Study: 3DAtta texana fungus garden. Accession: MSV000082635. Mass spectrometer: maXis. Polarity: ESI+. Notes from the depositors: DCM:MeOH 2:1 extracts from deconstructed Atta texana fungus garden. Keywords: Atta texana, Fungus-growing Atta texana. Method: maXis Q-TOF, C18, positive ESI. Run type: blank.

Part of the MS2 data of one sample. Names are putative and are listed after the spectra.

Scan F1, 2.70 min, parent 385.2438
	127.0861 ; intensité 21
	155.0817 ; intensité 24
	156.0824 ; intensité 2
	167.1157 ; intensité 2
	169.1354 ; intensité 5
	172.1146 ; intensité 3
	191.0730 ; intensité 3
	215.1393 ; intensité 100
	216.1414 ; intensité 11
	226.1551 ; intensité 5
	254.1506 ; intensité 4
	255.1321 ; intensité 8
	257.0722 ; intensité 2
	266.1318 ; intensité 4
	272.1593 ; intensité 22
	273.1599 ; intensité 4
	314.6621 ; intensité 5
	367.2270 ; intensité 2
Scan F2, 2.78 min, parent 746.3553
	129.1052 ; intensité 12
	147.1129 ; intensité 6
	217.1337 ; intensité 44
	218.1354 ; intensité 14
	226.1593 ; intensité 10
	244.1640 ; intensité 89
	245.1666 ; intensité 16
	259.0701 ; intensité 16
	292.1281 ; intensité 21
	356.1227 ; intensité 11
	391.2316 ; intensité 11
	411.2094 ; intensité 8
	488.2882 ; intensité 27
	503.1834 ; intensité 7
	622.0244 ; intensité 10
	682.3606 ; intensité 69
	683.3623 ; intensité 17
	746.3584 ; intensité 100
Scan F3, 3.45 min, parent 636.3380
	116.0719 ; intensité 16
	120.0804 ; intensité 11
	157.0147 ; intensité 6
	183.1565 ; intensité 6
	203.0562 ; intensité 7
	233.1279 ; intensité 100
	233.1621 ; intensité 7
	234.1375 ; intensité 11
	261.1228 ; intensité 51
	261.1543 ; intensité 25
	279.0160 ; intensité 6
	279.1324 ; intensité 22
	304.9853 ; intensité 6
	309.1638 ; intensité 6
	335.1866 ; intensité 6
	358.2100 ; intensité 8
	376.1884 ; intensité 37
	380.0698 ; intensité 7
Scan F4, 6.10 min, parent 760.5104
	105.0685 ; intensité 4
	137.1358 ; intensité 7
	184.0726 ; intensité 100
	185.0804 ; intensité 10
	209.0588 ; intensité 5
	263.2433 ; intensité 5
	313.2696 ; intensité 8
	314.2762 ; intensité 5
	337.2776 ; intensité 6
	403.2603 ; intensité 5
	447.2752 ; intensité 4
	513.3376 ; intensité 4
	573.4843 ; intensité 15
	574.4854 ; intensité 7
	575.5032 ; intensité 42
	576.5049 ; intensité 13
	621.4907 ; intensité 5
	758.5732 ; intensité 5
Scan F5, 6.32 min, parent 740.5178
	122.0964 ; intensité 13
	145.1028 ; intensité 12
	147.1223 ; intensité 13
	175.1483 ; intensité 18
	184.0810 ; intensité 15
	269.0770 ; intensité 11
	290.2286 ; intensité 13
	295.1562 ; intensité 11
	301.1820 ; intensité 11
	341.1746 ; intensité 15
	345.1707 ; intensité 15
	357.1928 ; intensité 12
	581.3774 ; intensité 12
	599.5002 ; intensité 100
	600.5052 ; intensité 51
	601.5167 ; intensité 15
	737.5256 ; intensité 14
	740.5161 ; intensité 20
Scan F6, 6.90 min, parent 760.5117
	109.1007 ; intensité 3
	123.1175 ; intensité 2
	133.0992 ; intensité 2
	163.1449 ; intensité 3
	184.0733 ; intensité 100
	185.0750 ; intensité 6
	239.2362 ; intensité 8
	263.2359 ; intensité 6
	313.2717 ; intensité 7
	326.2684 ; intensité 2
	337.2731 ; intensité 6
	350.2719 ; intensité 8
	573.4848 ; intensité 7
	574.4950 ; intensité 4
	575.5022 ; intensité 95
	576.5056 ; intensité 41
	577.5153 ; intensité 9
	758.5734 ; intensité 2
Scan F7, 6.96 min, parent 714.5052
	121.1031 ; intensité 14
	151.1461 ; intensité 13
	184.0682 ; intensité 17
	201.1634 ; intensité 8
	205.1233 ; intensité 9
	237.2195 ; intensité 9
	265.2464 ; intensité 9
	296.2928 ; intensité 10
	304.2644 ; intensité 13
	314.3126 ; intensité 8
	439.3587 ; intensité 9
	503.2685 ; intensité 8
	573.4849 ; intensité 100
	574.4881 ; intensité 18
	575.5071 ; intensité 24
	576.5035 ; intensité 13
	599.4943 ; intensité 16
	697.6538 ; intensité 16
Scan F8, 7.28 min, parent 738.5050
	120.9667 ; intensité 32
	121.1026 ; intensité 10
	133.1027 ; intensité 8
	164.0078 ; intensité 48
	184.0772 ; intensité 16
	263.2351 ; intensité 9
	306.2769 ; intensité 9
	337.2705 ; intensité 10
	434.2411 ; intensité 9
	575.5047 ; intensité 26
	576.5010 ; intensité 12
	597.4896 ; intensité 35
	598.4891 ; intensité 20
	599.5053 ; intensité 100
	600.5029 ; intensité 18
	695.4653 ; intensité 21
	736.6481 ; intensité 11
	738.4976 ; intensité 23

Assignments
F1 (385.2438): Likely formula C18H32N4O5 ([M+H]+, ion C18H33N4O5+). Class: Polypeptides.
Ranked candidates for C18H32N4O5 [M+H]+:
  11% CCC(C)C(N)C(=O)NCC(=O)N1CCCC1C(=O)NC(C(=O)O)C(C)C (in silico)
  11% CC(C)CC(N)C(=O)NCC(=O)N1CCCC1C(=O)NC(C(=O)O)C(C)C (in silico)
  78% other
Peaks:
  272.1593 C12H22N3O4+
  255.1321 C12H19N2O4+
  226.1551 C11H20N3O2+
  215.1393 C10H19N2O3+
  155.0817 C7H11N2O2+
  127.0861 C6H11N2O+
F2 (746.3553): Likely formula C35H51N7O9S ([M+H]+, ion C35H52N7O9S+). Class: Polypeptides. Estimated probability 0.91.
Ranked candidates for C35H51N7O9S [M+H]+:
  20% CS(=O)CCC(NC(=O)C1CCC(=O)N1)C(=O)N1CCCC1C(=O)NC(Cc1ccccc1)C(=O)N1CCCC1C(=O)NC(CCCCN)C(=O)O (in silico)
  80% other
Peaks:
  746.3584 C35H52N7O9S+ precursor
  503.1834 C25H31N2O7S+
  292.1281 C14H18N3O4+
  226.1593 C16H20N+
  217.1337 C13H17N2O+
  147.1129 C6H15N2O2+
F3 (636.3380): Likely formula C34H45N5O7 ([M+H]+, ion C34H46N5O7+). Estimated probability 0.93.
Ranked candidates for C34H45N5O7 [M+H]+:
  7% CCC(C)C(NC(=O)C(N)Cc1ccccc1)C(=O)N1CCCC1C(=O)NC(Cc1ccc(O)cc1)C(=O)N1CCCC1C(=O)O (in silico)
  5% CC(C)CC(NC(=O)C(N)Cc1ccccc1)C(=O)N1CCCC1C(=O)NC(Cc1ccc(O)cc1)C(=O)N1CCCC1C(=O)O (in silico)
  88% other
Peaks:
  279.1324 C14H19N2O4+
  261.1543 C10H21N4O4+
  261.1228 C14H17N2O3+
  233.1279 C13H17N2O2+
  203.0562 C9H7N4O2+
  120.0804 C8H10N+
F4 (760.5104): [M+H]+ of PS 34:2, C40H74NO10P (rule-based lipid annotation). Sum composition; the individual chains are not resolved.
Peaks:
  575.5032 C37H67O4+
  573.4843 C37H65O4+
  209.0588 C14H9O2+
  185.0804 C9H13O4+
F5 (740.5178): phosphatidylethanolamine; PE 36:4; C41H74NO8P; [M+H]+.
Peaks:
  740.5161 C41H75NO8P+ precursor
  601.5167 C39H69O4+
  599.5002 C39H67O4+
  345.1707 C20H25O5+
  341.1746 C21H25O4+
  301.1820 C22H23N+•
  295.1562 C19H21NO2+•
  269.0770 C9H18O7P+
  175.1483 C13H19+
  122.0964 C8H12N+
F6 (760.5117): PS 34:2, C40H74NO10P, [M+H]+; phosphatidylserine by its class-specific fragments. Only the total of carbons and double bonds is known.
Peaks:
  577.5153 C37H69O4+
  575.5022 C37H67O4+
  574.4950 C33H69NO4P+
  573.4848 C37H65O4+
  337.2731 C21H37O3+
  313.2717 C19H37O3+
  263.2359 C18H31O+
  239.2362 C16H31O+
F7 (714.5052): The ion is C39H73NO8P+. Class: Glycerophospholipids. Estimated probability 0.98.
Peaks:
  573.4849 C37H65O4+
  304.2644 C20H34NO+
  296.2928 C19H38NO+
  237.2195 C16H29O+
  205.1233 C13H17O2+
  201.1634 C15H21+
F8 (738.5050): The ion is C39H74NNaO8P+. Class: Glycerophospholipids. Estimated probability 0.98.
Peaks:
  738.4976 C39H74NNaO8P+ precursor
  695.4653 C37H69NaO8P+ (C2H5N lost)
  598.4891 C33H70NNaO4P+
  575.5047 C37H67O4+
  434.2411 C22H38NNaO4P+
  337.2705 C19H38NaO3+
  164.0078 C2H8NNaO4P+
